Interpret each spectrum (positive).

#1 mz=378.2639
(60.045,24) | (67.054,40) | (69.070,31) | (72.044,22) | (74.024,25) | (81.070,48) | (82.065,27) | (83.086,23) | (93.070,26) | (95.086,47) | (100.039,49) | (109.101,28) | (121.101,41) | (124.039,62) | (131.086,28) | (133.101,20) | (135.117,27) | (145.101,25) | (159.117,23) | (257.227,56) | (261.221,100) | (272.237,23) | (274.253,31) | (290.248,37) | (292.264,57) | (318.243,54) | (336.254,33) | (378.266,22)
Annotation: Ion formula C22H36NO4+; adduct and structure open. RT 5.5 min.
Annotated peaks: 60.045: C2H6NO+; 67.054: C5H7+; 69.070: C5H9+; 72.044: C3H6NO+; 74.024: C2H4NO2+; 81.070: C6H9+; 82.065: C5H8N+; 83.086: C6H11+; 93.070: C7H9+; 95.086: C7H11+; 100.039: C4H6NO2+; 109.101: C8H13+; 121.101: C9H13+; 124.039: C6H6NO2+; 131.086: C10H11+; 133.101: C10H13+; 135.117: C10H15+; 145.101: C11H13+; 159.117: C12H15+; 257.227: C19H29+; 261.221: C18H29O+; 272.237: C19H30N+; 274.253: C19H32N+; 290.248: C19H32NO+ loss of C3H4O3; 292.264: C19H34NO+ loss of C3H2O3; 318.243: C20H32NO2+ loss of C2H4O2; 336.254: C20H34NO3+ loss of C2H2O; 378.266: precursor

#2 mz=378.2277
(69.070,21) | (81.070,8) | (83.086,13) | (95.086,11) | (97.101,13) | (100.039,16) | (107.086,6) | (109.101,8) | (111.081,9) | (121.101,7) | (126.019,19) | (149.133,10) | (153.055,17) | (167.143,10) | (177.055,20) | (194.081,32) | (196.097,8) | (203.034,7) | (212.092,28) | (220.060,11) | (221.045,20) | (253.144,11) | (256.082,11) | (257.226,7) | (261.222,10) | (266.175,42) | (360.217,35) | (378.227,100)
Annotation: Ion C21H32NO5+, likely [M+H]+ of C21H31NO5; structure open. RT 5.6 min.
Annotated peaks: 69.070: C5H9+; 81.070: C6H9+; 83.086: C6H11+; 95.086: C7H11+; 97.101: C7H13+; 100.039: C4H6NO2+; 107.086: C8H11+; 109.101: C8H13+; 111.081: C7H11O+; 121.101: C9H13+; 126.019: C5H4NO3+; 149.133: C11H17+; 153.055: C8H9O3+; 167.143: C11H19O+; 177.055: C10H9O3+; 194.081: C10H12NO3+; 196.097: C10H14NO3+; 203.034: C11H7O4+; 212.092: C10H14NO4+; 220.060: C11H10NO4+; 221.045: C11H9O5+; 253.144: C14H21O4+; 257.226: C19H29+; 261.222: C18H29O+; 266.175: C15H24NO3+; 360.217: C21H30NO4+ loss of H2O; 378.227: precursor

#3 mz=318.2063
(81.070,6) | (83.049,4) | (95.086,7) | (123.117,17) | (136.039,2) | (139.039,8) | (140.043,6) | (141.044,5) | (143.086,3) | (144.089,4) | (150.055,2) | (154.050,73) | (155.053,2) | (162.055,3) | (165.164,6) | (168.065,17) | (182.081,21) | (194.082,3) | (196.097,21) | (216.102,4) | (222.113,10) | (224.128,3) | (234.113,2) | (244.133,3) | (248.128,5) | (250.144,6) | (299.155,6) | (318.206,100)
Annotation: Ion formula C19H28NO3+; adduct and structure open. RT 5.3 min.
Annotated peaks: 81.070: C6H9+; 83.049: C5H7O+; 95.086: C7H11+; 123.117: C9H15+; 139.039: C7H7O3+; 143.086: C11H11+; 154.050: C7H8NO3+; 162.055: C9H8NO2+; 165.164: C12H21+; 168.065: C8H10NO3+; 182.081: C9H12NO3+; 196.097: C10H14NO3+; 216.102: C13H14NO2+; 222.113: C12H16NO3+ loss of C7H12; 224.128: C12H18NO3+ loss of C7H10; 248.128: C14H18NO3+ loss of C5H10; 250.144: C14H20NO3+ loss of C5H8; 318.206: precursor

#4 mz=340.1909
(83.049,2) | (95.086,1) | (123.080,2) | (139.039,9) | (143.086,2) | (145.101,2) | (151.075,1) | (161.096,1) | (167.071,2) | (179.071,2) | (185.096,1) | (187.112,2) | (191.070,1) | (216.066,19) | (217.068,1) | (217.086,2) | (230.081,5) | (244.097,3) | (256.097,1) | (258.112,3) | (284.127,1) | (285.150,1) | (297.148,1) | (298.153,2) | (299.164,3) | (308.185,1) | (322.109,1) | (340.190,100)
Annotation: Ion formula C21H26NO3+; adduct and structure open. RT 5.3 min.
Annotated peaks: 83.049: C5H7O+; 95.086: C7H11+; 123.080: C8H11O+; 139.039: C7H7O3+; 143.086: C11H11+; 145.101: C11H13+; 151.075: C9H11O2+; 161.096: C11H13O+; 167.071: C9H11O3+; 179.071: C10H11O3+; 185.096: C13H13O+; 187.112: C13H15O+; 191.070: C11H11O3+; 216.066: C12H10NO3+; 217.086: C13H13O3+; 230.081: C13H12NO3+; 244.097: C14H14NO3+ loss of C7H12; 256.097: C15H14NO3+ loss of C6H12; 258.112: C15H16NO3+ loss of C6H10; 284.127: C17H18NO3+ loss of C4H8; 297.148: C19H21O3+ loss of C2H5N; 299.164: C19H23O3+ loss of C2H3N; 340.190: precursor

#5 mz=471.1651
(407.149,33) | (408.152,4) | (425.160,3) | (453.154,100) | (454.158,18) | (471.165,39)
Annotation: Best ion formula, uncertain: C25H27O9+. RT 5.6 min.
Annotated peaks: 407.149: C24H23O6+ loss of CH2O2 + H2O; 453.154: C25H25O8+ loss of H2O; 471.165: precursor

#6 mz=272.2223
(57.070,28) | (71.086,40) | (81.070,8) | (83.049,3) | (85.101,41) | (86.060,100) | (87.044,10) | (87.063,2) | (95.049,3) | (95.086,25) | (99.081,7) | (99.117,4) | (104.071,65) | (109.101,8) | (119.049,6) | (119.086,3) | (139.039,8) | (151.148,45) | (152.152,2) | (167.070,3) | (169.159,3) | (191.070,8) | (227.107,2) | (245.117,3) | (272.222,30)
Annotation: Ion C15H30NO3+, likely [M+H]+ of C15H29NO3; structure open. Class: Carboxylic acids and derivatives. RT 5.3 min.
Annotated peaks: 57.070: C4H9+; 71.086: C5H11+; 81.070: C6H9+; 85.101: C6H13+; 86.060: C4H8NO+; 87.044: C4H7O2+; 95.086: C7H11+; 99.081: C6H11O+; 104.071: C4H10NO2+; 109.101: C8H13+; 119.049: C8H7O+; 151.148: C11H19+; 272.222: precursor

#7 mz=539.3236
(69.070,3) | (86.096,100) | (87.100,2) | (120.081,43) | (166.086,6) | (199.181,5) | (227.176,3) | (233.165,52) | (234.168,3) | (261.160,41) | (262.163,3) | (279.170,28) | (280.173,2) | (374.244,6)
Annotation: Ion C30H43N4O5+, likely [M+H]+ of C30H42N4O5; structure open. Class: Polypeptides. RT 5.1 min.
Annotated peaks: 86.096: C5H12N+; 120.081: C8H10N+; 166.086: C9H12NO2+; 199.181: C11H23N2O+; 233.165: C14H21N2O+; 261.160: C15H21N2O2+; 279.170: C15H23N2O3+; 374.244: C21H32N3O3+

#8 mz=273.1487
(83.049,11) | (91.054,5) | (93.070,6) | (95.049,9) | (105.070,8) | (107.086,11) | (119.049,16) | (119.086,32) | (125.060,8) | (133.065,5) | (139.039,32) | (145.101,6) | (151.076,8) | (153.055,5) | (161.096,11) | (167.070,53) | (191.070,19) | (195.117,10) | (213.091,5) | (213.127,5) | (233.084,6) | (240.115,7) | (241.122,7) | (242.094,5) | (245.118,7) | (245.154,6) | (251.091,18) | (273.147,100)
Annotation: Ion formula C17H21O3+; adduct and structure open. May be an in-source fragment. RT 5.5 min.
Annotated peaks: 83.049: C5H7O+; 91.054: C7H7+; 93.070: C7H9+; 95.049: C6H7O+; 105.070: C8H9+; 107.086: C8H11+; 119.049: C8H7O+; 119.086: C9H11+; 125.060: C7H9O2+; 133.065: C9H9O+; 139.039: C7H7O3+; 145.101: C11H13+; 151.076: C9H11O2+; 153.055: C8H9O3+; 161.096: C11H13O+; 167.070: C9H11O3+; 191.070: C11H11O3+ loss of C6H10; 195.117: C15H15+ loss of C2H6O3; 213.091: C14H13O2+ loss of C3H8O; 213.127: C15H17O+ loss of C2H4O2; 240.115: C16H16O2+•; 241.122: C16H17O2+ loss of CH4O; 245.118: C15H17O3+ loss of C2H4; 245.154: C16H21O2+ loss of CO; 273.147: precursor

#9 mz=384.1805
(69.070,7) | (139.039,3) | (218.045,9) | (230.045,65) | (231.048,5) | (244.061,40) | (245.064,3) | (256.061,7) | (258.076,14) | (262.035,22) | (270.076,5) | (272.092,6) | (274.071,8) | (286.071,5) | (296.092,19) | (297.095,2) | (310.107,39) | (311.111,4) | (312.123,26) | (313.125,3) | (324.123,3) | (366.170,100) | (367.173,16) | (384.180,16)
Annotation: Ion formula C22H26NO5+; adduct and structure open. RT 5.3 min.
Annotated peaks: 69.070: C5H9+; 218.045: C11H8NO4+; 230.045: C12H8NO4+; 244.061: C13H10NO4+; 256.061: C14H10NO4+; 258.076: C14H12NO4+; 270.076: C15H12NO4+; 272.092: C15H14NO4+; 274.071: C14H12NO5+; 286.071: C15H12NO5+ loss of C7H14; 296.092: C17H14NO4+ loss of C5H12O; 310.107: C18H16NO4+ loss of C4H10O; 312.123: C18H18NO4+ loss of C4H8O; 366.170: C22H24NO4+ loss of H2O; 384.180: precursor

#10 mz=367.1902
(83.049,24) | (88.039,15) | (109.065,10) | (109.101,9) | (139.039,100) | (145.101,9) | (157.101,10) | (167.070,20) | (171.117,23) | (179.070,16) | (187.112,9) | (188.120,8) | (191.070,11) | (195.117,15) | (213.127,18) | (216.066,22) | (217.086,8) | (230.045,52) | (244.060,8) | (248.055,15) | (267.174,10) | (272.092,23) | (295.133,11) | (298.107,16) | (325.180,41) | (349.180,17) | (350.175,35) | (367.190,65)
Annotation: Ion formula C23H27O4+; adduct and structure open. RT 5.3 min.
Annotated peaks: 83.049: C5H7O+; 109.065: C7H9O+; 109.101: C8H13+; 139.039: C7H7O3+; 145.101: C11H13+; 157.101: C12H13+; 167.070: C9H11O3+; 171.117: C13H15+; 179.070: C10H11O3+; 187.112: C13H15O+; 191.070: C11H11O3+; 195.117: C15H15+; 213.127: C15H17O+; 217.086: C13H13O3+; 267.174: C19H23O+; 295.133: C19H19O3+ loss of C4H8O; 325.180: C21H25O3+ loss of C2H2O; 349.180: C23H25O3+ loss of H2O; 367.190: precursor

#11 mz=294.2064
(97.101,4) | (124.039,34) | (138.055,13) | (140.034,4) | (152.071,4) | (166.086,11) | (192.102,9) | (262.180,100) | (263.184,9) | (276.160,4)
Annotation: Ion C17H28NO3+, likely [M+H]+ of C17H27NO3; structure open. Class: Pyridines and derivatives. RT 5.1 min.
Annotated peaks: 124.039: C6H6NO2+; 138.055: C7H8NO2+; 166.086: C9H12NO2+; 192.102: C11H14NO2+; 262.180: C16H24NO2+ loss of CH4O

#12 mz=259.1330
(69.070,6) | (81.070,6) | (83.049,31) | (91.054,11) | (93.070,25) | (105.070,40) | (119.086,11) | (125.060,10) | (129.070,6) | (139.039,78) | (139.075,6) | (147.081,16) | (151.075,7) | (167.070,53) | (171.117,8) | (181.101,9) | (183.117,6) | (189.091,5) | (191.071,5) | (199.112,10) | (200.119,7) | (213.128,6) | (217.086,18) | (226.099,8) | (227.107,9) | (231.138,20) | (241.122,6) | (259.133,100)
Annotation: Ion formula C16H19O3+; adduct and structure open. RT 5.2 min.
Annotated peaks: 69.070: C5H9+; 81.070: C6H9+; 83.049: C5H7O+; 91.054: C7H7+; 93.070: C7H9+; 105.070: C8H9+; 119.086: C9H11+; 125.060: C7H9O2+; 129.070: C10H9+; 139.039: C7H7O3+; 139.075: C8H11O2+; 147.081: C10H11O+; 151.075: C9H11O2+; 167.070: C9H11O3+ loss of C7H8; 171.117: C13H15+ loss of C3H4O3; 181.101: C14H13+ loss of C2H6O3; 183.117: C14H15+ loss of C2H4O3; 189.091: C12H13O2+ loss of C4H6O; 191.071: C11H11O3+ loss of C5H8; 199.112: C14H15O+ loss of C2H4O2; 213.128: C15H17O+ loss of CH2O2; 217.086: C13H13O3+ loss of C3H6; 227.107: C15H15O2+ loss of CH4O; 231.138: C15H19O2+ loss of CO; 241.122: C16H17O2+ loss of H2O; 259.133: precursor

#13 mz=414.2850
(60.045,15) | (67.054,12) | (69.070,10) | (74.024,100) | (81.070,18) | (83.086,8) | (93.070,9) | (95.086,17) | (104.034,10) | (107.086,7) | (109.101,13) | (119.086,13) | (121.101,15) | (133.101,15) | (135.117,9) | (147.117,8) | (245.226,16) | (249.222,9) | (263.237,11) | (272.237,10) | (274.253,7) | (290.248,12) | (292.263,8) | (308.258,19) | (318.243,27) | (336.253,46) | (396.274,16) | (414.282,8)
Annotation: Ion C22H40NO6+, likely [M+H]+ of C22H39NO6; structure open. RT 5.4 min.
Annotated peaks: 60.045: C2H6NO+; 67.054: C5H7+; 69.070: C5H9+; 74.024: C2H4NO2+; 81.070: C6H9+; 83.086: C6H11+; 93.070: C7H9+; 95.086: C7H11+; 104.034: C3H6NO3+; 107.086: C8H11+; 109.101: C8H13+; 119.086: C9H11+; 121.101: C9H13+; 133.101: C10H13+; 135.117: C10H15+; 147.117: C11H15+; 245.226: C18H29+; 249.222: C17H29O+; 263.237: C18H31O+; 272.237: C19H30N+; 274.253: C19H32N+; 290.248: C19H32NO+; 292.263: C19H34NO+; 308.258: C19H34NO2+; 318.243: C20H32NO2+ loss of C2H8O4; 336.253: C20H34NO3+ loss of C2H6O3; 396.274: C22H38NO5+ loss of H2O; 414.282: precursor

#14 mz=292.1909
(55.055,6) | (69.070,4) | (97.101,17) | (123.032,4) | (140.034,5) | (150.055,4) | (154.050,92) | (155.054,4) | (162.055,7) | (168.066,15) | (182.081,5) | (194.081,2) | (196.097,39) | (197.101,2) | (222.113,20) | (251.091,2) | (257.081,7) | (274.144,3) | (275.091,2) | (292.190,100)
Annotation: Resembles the [M+H]+ spectrum of 2-hydroxy-6,6a,8,10-tetramethyl-6,7,8,9,10,10a-hexahydroisochromeno[4,3-c]pyridin-1-one (CC1CC(C)C2c3c(ccn(O)c3=O)OC(C)C2(C)C1, m/z 278.1751); the precursor differs by +CH2. 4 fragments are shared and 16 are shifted. Formula C17H25NO3, [M+H]+. Suggests one more CH2 (methylated form or homolog). Treat the relationship as a lead only. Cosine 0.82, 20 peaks. RT 5.6 min.
Annotated peaks: 140.034: C6H6NO3+; 150.055: C8H8NO2+; 154.050: C7H8NO3+; 162.055: C9H8NO2+; 168.066: C8H10NO3+; 182.081: C9H12NO3+; 194.081: C10H12NO3+ loss of C7H14; 196.097: C10H14NO3+ loss of C7H12; 222.113: C12H16NO3+ loss of C5H10; 292.190: precursor

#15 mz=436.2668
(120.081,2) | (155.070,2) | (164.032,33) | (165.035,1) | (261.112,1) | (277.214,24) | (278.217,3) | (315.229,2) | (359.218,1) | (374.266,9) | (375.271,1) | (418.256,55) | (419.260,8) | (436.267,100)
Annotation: Ion C22H39NNaO6+, likely [M+Na]+ of C22H39NO6; structure open. Class: Carboxylic acids and derivatives. RT 5.5 min.
Ranked candidates for C22H39NO6 [M+Na]+: CCCCCCC(O)CCCCCCC=CC(O)C1OC(=O)C(NC(C)=O)C1O: 0.50; none of these: 0.50
Annotated peaks: 164.032: C6H7NNaO3+; 277.214: C16H30NaO2+; 374.266: C21H37NNaO3+ loss of CH2O3; 418.256: C22H37NNaO5+ loss of H2O; 436.267: precursor

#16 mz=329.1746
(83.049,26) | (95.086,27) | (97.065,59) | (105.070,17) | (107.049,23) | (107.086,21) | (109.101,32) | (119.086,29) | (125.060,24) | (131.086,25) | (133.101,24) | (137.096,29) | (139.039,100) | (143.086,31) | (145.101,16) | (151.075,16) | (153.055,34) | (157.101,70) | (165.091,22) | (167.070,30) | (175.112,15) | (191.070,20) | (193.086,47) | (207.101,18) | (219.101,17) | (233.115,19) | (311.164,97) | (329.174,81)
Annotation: Ion formula C20H25O4+; adduct and structure open. RT 5.5 min.
Annotated peaks: 83.049: C5H7O+; 95.086: C7H11+; 97.065: C6H9O+; 105.070: C8H9+; 107.049: C7H7O+; 107.086: C8H11+; 109.101: C8H13+; 119.086: C9H11+; 125.060: C7H9O2+; 131.086: C10H11+; 133.101: C10H13+; 137.096: C9H13O+; 139.039: C7H7O3+; 143.086: C11H11+; 145.101: C11H13+; 151.075: C9H11O2+; 153.055: C8H9O3+; 157.101: C12H13+; 165.091: C10H13O2+; 167.070: C9H11O3+; 175.112: C12H15O+; 191.070: C11H11O3+; 193.086: C11H13O3+; 207.101: C12H15O3+; 219.101: C13H15O3+; 311.164: C20H23O3+ loss of H2O; 329.174: precursor

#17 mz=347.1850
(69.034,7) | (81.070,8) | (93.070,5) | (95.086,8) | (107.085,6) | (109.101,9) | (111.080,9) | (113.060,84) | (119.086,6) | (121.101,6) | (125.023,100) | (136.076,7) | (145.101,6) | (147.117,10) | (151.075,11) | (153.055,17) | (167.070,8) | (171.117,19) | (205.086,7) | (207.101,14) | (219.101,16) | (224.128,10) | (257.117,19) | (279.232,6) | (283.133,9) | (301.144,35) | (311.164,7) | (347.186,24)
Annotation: Ion formula C20H27O5+; adduct and structure open. RT 5.1 min.
Annotated peaks: 69.034: C4H5O+; 81.070: C6H9+; 93.070: C7H9+; 95.086: C7H11+; 107.085: C8H11+; 109.101: C8H13+; 111.080: C7H11O+; 113.060: C6H9O2+; 119.086: C9H11+; 121.101: C9H13+; 125.023: C6H5O3+; 145.101: C11H13+; 147.117: C11H15+; 151.075: C9H11O2+; 153.055: C8H9O3+; 167.070: C9H11O3+; 171.117: C13H15+; 205.086: C12H13O3+; 207.101: C12H15O3+; 219.101: C13H15O3+; 257.117: C16H17O3+ loss of C4H10O2; 283.133: C18H19O3+ loss of C2H8O2; 301.144: C18H21O4+ loss of C2H6O; 311.164: C20H23O3+ loss of 2 H2O; 347.186: precursor

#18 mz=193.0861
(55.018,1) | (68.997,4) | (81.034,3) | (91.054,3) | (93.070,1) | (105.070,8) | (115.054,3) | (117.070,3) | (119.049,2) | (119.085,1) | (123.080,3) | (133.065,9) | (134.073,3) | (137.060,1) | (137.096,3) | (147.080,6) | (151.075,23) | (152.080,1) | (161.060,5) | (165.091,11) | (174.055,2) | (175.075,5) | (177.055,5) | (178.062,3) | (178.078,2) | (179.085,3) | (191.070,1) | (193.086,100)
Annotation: Level 3: related to the [M+H-H2O]+ ion of 7,8-dihydroxy-3,5,7-trimethyl-8H-isochromen-6-one, CC1=CC2=C(C)C(=O)C(C)(O)C(O)C2=CO1, with -C (-12.0000 Da). 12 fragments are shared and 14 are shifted. Ion formula C11H13O3+. Treat the relationship as a lead only. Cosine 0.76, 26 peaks. RT 5.2 min.
Annotated peaks: 91.054: C7H7+; 93.070: C7H9+; 105.070: C8H9+ loss of C3H4O3; 115.054: C9H7+ loss of C2H6O3; 117.070: C9H9+ loss of C2H4O3; 119.049: C8H7O+ loss of C3H6O2; 119.085: C9H11+ loss of C2H2O3; 123.080: C8H11O+ loss of C3H2O2; 133.065: C9H9O+ loss of C2H4O2; 134.073: C9H10O+•; 137.060: C8H9O2+ loss of C3H4O; 137.096: C9H13O+ loss of C2O2; 147.080: C10H11O+ loss of CH2O2; 151.075: C9H11O2+ loss of C2H2O; 161.060: C10H9O2+ loss of CH4O; 165.091: C10H13O2+ loss of CO; 175.075: C11H11O2+ loss of H2O; 193.086: precursor

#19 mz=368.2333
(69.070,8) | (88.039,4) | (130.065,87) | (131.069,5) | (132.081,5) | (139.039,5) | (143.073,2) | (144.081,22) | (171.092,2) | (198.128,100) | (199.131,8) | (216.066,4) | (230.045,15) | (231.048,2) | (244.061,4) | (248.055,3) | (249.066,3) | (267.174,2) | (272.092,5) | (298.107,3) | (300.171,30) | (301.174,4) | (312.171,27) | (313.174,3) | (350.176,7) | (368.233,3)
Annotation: Ion C22H30N3O2+, likely [M+H]+ of C22H29N3O2; structure open. RT 5.3 min.
Ranked candidates for C22H29N3O2 [M+H]+: CC(C)=CCC12CC3C(=O)NC(CC(C)C)C(=O)N3C1Nc1ccccc12: 0.11; Brevicompanine B, C=CC(C)(C)C12CC3C(=O)NC(CC(C)C)C(=O)N3C1Nc1ccccc12: 0.07; CC(C)=CCn1cc(CC2NC(=O)C(CC(C)C)NC2=O)c2ccccc21 (in silico): 0.05; CC(C)=CCc1[nH]c2ccccc2c1CC1NC(=O)C(CC(C)C)NC1=O: 0.05; none of these: 0.72
Annotated peaks: 69.070: C5H9+; 88.039: C3H6NO2+; 130.065: C9H8N+; 132.081: C9H10N+; 144.081: C10H10N+; 198.128: C14H16N+; 300.171: C17H22N3O2+ loss of C5H8; 312.171: C18H22N3O2+ loss of C4H8; 368.233: precursor

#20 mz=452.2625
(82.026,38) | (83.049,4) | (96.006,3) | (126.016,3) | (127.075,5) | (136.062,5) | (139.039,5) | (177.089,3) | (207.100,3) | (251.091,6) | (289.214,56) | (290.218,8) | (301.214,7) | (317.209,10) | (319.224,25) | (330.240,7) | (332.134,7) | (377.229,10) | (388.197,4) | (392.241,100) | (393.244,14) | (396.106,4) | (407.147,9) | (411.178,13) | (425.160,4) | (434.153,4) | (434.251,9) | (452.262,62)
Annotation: Ion C22H39NNaO7+, likely [M+Na]+ of C22H39NO7; structure open. RT 5.1 min.
Annotated peaks: 82.026: C2H5NNaO+; 127.075: C7H11O2+; 139.039: C7H7O3+; 289.214: C17H30NaO2+; 301.214: C18H30NaO2+; 317.209: C18H30NaO3+; 319.224: C18H32NaO3+; 330.240: C19H33NNaO2+; 377.229: C20H34NaO5+ loss of C2H5NO2; 392.241: C20H35NNaO5+ loss of C2H4O2; 434.251: C22H37NNaO6+ loss of H2O; 452.262: precursor

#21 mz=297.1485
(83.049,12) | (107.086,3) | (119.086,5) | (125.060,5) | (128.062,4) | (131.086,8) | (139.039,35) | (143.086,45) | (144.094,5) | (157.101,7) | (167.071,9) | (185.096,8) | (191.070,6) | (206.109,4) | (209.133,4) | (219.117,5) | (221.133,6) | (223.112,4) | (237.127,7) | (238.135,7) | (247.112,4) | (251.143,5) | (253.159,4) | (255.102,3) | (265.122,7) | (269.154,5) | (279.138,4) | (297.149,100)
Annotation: Ion formula C19H21O3+; adduct and structure open. RT 5.3 min.
Annotated peaks: 83.049: C5H7O+; 107.086: C8H11+; 119.086: C9H11+; 125.060: C7H9O2+; 131.086: C10H11+; 139.039: C7H7O3+; 143.086: C11H11+; 144.094: C11H12+•; 157.101: C12H13+; 167.071: C9H11O3+; 185.096: C13H13O+; 191.070: C11H11O3+; 209.133: C16H17+ loss of C3H4O3; 219.117: C17H15+ loss of C2H6O3; 221.133: C17H17+ loss of C2H4O3; 223.112: C16H15O+ loss of C3H6O2; 237.127: C17H17O+ loss of C2H4O2; 238.135: C17H18O+•; 247.112: C18H15O+ loss of CH6O2; 251.143: C18H19O+ loss of CH2O2; 253.159: C18H21O+ loss of CO2; 255.102: C16H15O3+ loss of C3H6; 265.122: C18H17O2+ loss of CH4O; 269.154: C18H21O2+ loss of CO; 279.138: C19H19O2+ loss of H2O; 297.149: precursor

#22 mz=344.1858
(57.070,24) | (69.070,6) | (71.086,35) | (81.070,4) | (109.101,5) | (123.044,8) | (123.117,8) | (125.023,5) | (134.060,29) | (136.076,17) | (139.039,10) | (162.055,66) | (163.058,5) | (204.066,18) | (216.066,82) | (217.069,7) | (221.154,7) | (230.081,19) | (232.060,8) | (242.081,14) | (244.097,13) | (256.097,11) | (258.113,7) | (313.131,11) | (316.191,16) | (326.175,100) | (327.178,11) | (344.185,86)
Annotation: Ion formula C20H26NO4+; adduct and structure open. RT 5.6 min.
Annotated peaks: 57.070: C4H9+; 69.070: C5H9+; 71.086: C5H11+; 81.070: C6H9+; 109.101: C8H13+; 123.044: C7H7O2+; 123.117: C9H15+; 125.023: C6H5O3+; 134.060: C8H8NO+; 136.076: C8H10NO+; 139.039: C7H7O3+; 162.055: C9H8NO2+; 204.066: C11H10NO3+; 216.066: C12H10NO3+; 221.154: C14H21O2+; 230.081: C13H12NO3+; 232.060: C12H10NO4+; 242.081: C14H12NO3+; 244.097: C14H14NO3+; 256.097: C15H14NO3+ loss of C5H12O; 258.113: C15H16NO3+ loss of C5H10O; 316.191: C19H26NO3+ loss of CO; 326.175: C20H24NO3+ loss of H2O; 344.185: precursor

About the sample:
Study organism: Alternaria
Acquired on: Q Exactive
Study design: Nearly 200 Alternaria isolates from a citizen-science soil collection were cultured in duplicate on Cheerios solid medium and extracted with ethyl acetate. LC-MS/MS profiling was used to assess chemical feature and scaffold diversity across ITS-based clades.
Material: fungal culture extract
Method: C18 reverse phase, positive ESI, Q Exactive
Extract: ethyl acetate
Time: 3 weeks
Study: Chemical and Genetic Fungal Diversity
Accession: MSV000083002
